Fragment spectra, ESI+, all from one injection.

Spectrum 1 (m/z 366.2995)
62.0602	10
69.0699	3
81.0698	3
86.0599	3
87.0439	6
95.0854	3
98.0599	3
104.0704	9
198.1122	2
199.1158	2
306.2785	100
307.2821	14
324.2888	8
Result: C22H40NO3+; most likely C22H39NO3 as [M+H]+. No structure assigned. RT = 468 s.
Candidates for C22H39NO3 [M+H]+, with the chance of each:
  CCCCCC=CCC=CCCCCCCCC(=O)NCCOC(C)=O (in silico) (22%)
  something else (78%)

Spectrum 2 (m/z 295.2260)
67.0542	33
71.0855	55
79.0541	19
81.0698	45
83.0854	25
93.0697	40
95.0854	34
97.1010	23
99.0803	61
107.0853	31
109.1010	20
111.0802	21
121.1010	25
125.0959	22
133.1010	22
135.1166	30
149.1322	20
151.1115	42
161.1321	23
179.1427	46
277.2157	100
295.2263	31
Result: Ion formula C18H31O3+; adduct and structure open. RT = 469 s

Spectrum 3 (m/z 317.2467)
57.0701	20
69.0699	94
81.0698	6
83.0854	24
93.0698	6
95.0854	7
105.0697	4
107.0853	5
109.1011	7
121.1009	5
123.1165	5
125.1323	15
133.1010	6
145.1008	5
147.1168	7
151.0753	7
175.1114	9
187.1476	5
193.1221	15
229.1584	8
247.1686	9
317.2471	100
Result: C21H33O2+; most likely C21H32O2 as [M+H]+. No structure assigned. RT = 471 s.
Candidates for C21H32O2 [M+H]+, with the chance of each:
  CC(C)C(C)C=CC(C)C1CCC2C3=CC(=O)OC3CCC21C (in silico) (13%)
  something else (87%)

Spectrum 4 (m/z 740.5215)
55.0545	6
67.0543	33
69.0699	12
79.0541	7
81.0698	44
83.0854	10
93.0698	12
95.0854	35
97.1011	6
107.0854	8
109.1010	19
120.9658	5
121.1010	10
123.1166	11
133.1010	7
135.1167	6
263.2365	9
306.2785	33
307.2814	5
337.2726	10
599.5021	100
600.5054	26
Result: Lipid: PE 36:4 (C41H74NO8P, [M+H]+). RT = 473 s

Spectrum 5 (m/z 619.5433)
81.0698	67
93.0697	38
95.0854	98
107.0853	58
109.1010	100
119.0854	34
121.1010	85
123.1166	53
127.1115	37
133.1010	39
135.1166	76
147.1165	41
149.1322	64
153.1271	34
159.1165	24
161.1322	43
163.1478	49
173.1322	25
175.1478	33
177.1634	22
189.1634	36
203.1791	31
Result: Formula only (level 4): ion C43H71O2+; adduct uncertain. RT = 474 s

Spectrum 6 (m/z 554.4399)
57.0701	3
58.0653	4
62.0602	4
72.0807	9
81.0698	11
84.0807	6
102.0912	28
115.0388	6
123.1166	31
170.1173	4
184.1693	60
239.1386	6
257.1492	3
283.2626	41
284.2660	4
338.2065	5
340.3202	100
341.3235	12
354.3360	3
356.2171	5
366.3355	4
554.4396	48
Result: Ion formula C32H60NO6+; adduct and structure open. Likely class: Fatty Acyls. RT = 474 s

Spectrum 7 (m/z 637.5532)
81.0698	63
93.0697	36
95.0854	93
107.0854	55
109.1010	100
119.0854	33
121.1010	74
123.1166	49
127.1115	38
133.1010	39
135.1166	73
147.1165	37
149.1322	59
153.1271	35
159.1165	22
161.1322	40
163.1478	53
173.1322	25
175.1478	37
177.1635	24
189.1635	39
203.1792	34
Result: Level 4: C43H72O3 | [M+H]+. RT = 476 s

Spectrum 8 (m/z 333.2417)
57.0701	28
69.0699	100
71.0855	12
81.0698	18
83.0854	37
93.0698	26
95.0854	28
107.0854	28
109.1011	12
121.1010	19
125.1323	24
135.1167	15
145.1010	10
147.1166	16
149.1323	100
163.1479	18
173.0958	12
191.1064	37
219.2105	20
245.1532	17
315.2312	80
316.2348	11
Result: C21H33O3+; most likely C21H32O3 as [M+H]+. No structure assigned. Likely class: Prenol lipids. RT = 476 s.
Candidates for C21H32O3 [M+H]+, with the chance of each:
  Demethylincisterol A3, CC(C)C(C)C=CC(C)C1CCC2C3=CC(=O)OC3(O)CCC21C (33%)
  Camphosterol A, CC(C=CC(C)C1CCC2C3=CC(=O)OC3CCC21C)C(C)CO (12%)
  Fusariumin C, CCC(C)C(C)C=CC(C)C1CCC2=C(C(=O)O)C(=O)CCC21C (5%)
  Fusosteride A, CC(C)C(C)C=CC(C)C1CCC2=C(CC(=O)O)C(=O)CCC21C (5%)
  something else (45%)

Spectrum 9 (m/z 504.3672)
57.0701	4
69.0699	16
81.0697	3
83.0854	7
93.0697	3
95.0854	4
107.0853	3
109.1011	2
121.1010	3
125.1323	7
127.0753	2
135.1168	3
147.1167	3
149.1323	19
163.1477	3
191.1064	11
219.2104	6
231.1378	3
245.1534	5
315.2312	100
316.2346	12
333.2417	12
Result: Ion formula C30H50NO5+; adduct and structure open. RT = 477 s

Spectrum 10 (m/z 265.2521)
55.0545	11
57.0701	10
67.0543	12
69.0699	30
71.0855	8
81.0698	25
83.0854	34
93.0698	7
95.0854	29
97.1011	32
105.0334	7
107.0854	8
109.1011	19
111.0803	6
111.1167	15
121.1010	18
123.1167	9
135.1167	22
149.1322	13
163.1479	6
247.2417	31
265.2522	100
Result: Ion formula C18H33O+; adduct and structure open. Likely class: Fatty Acyls. RT = 477 s

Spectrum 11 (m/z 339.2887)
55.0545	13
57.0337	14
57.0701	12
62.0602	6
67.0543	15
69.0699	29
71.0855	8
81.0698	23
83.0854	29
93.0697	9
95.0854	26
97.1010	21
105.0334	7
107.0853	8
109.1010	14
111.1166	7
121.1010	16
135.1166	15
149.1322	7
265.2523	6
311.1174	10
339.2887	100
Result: C21H39O3+; most likely C21H40O4 as [M+H-H2O]+. No structure assigned. RT = 479 s

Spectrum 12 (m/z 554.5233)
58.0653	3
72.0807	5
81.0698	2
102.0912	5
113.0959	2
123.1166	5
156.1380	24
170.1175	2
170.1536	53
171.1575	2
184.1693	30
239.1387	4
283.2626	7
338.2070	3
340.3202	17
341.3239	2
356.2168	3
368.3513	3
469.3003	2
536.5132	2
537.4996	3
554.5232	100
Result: C33H68N3O3+ fits the precursor and fragments; [M+H]+ of C33H67N3O3. Structure not assigned. RT = 480 s

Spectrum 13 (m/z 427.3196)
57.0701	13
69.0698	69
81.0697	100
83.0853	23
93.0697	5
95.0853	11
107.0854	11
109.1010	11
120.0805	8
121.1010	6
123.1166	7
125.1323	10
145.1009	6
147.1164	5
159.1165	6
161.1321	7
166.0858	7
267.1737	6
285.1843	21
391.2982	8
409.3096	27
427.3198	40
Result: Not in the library, but it fragments like Ergosterol peroxide (CC(C)C(C)C=CC(C)C1CCC2C1(C)CCC1C23C=CC2(CC(O)CCC12C)OO3) offset by -2.0157 = -H2. Ion C28H43O3+, neutral C28H42O3. The link is tentative. RT = 481 s

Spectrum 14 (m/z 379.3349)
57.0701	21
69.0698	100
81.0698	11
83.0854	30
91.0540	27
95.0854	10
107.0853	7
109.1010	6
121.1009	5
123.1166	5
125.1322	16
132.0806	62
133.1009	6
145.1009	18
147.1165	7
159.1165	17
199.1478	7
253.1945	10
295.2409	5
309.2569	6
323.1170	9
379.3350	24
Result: Ion formula C28H43+; adduct and structure open. Likely class: Steroids and steroid derivatives. RT = 482 s.
Candidates, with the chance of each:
  Ergosterol, CC(C)C(C)C=CC(C)C1CCC2C3=CC=C4CC(O)CCC4(C)C3CCC21C as [M+H-H2O]+ (26%)
  CC(C)C(C)C=CC(C)C1CCC2C3C(O)C=C4CC(O)CCC4(C)C3CCC12C as [M+H-2H2O]+ (8%)
  CC1=C(C=CC2=CCCC3(C)C2CCC3C(C)C=CC(C)C(C)C)CC(O)CC1 as [M+H-H2O]+ (4%)
  ergosta-7,22-diene-3beta,6beta-diol, CC(C)C(C)C=CC(C)C1CCC2C3=CC(O)C4CC(O)CCC4(C)C3CCC21C as [M+H-2H2O]+ (3%)
  something else (59%)

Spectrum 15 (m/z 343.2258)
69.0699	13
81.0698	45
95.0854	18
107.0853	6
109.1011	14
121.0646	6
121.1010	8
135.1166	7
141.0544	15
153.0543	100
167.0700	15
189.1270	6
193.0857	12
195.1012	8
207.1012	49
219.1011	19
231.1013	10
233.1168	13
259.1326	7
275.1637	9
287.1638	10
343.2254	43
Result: Ion formula C22H31O3+; adduct and structure open. RT = 483 s

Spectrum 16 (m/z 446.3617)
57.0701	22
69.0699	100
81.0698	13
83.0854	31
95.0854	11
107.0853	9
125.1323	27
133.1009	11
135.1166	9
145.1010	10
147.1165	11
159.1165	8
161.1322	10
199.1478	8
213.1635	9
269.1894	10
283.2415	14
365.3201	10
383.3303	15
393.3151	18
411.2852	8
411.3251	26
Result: C28H48NO3+; most likely C28H44O3 as [M+NH4]+. No structure assigned. RT = 485 s.
Candidates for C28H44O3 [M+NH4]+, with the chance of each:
  Ergosterol peroxide, CC(C)C(C)C=CC(C)C1CCC2C1(C)CCC1C23C=CC2(CC(O)CCC12C)OO3 (30%)
  something else (70%)

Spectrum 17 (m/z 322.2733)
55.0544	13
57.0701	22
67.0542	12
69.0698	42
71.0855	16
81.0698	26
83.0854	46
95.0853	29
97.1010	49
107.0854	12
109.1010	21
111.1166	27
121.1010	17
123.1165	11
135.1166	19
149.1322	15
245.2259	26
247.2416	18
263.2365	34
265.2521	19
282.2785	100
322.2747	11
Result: Ion formula C20H36NO2+; adduct and structure open. RT = 485 s

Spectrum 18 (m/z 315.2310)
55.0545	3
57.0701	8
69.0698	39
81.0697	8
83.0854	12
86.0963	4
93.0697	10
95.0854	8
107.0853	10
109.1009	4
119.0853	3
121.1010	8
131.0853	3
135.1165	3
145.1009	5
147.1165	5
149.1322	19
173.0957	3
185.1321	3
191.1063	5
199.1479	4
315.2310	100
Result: Ion formula C21H31O2+; adduct and structure open. RT = 486 s

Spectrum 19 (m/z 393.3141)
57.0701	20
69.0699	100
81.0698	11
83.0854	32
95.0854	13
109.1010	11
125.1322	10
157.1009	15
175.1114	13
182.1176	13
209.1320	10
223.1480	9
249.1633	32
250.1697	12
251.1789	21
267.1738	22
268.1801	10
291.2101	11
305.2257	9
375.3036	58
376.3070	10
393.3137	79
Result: Ion formula C28H41O+; adduct and structure open. RT = 487 s

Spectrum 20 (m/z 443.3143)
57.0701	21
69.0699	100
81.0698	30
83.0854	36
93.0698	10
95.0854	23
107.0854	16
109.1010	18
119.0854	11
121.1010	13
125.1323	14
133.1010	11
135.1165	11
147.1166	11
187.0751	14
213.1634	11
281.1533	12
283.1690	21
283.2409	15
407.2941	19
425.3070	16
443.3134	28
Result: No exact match. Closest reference: Ergosterol peroxide, CC(C)C(C)C=CC(C)C1CCC2C1(C)CCC1C23C=CC2(CC(O)CCC12C)OO3 ([M+H]+ 429.3363), shifted by +13.9793 (+O -H2). Formula C28H42O4, [M+H]+. Probably CH2 oxidized to a carbonyl; the site is not known. The formula is firmer than the structure. RT = 489 s

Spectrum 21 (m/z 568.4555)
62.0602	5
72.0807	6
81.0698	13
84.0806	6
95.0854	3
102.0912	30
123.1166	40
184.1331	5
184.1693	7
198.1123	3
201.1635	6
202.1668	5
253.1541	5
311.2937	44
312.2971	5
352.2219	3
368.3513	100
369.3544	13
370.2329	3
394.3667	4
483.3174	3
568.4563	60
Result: C33H62NO6+; most likely C33H61NO6 as [M+H]+. No structure assigned. RT = 494 s.
Candidates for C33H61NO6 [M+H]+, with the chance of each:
  CCCCCCCCCCCCCCCCCC(=O)OCCN1C(C)(C)CC(OC(=O)CCC(=O)O)CC1(C)C (in silico) (22%)
  something else (78%)

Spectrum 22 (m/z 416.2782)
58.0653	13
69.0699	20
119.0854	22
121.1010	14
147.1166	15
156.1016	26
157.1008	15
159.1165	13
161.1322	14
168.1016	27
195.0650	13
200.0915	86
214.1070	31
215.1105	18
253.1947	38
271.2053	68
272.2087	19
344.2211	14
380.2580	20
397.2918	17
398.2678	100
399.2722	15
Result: C25H38NO4+; most likely C25H37NO4 as [M+H]+. No structure assigned. RT = 495 s.
Candidates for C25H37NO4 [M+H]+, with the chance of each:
  CC1CC(C)C2C(C=CC(C3(C)OC3C)C2C(=O)C2=C(O)C(C(C)C)N(C)C2=O)C1 (35%)
  something else (65%)

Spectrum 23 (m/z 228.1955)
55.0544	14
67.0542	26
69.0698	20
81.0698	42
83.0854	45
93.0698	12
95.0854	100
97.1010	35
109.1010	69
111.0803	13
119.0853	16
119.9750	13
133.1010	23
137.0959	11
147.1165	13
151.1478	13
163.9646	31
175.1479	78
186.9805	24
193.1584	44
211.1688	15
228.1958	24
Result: Ion formula C13H26NO2+; adduct and structure open. RT = 501 s

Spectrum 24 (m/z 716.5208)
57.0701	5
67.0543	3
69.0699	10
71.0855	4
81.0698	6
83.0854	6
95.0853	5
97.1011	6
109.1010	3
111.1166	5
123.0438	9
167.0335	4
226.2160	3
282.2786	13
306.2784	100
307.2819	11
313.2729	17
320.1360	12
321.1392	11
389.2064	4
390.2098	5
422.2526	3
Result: Ion formula C39H75NO8P+; adduct and structure open. RT = 503 s

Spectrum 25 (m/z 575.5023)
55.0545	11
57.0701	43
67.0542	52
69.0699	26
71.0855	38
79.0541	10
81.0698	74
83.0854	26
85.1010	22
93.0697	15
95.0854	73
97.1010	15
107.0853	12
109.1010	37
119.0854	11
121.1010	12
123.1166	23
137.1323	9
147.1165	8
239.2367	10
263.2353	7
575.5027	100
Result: C37H67O4+; most likely C37H68O5 as [M+H-H2O]+. No structure assigned. RT = 503 s

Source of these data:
Species named by the depositors: Alternaria
Acquired on: Q Exactive
Time: 3 weeks
Material: fungal culture extract
Extract: ethyl acetate
Method: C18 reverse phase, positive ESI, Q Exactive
Study: Chemical and Genetic Fungal Diversity
Repository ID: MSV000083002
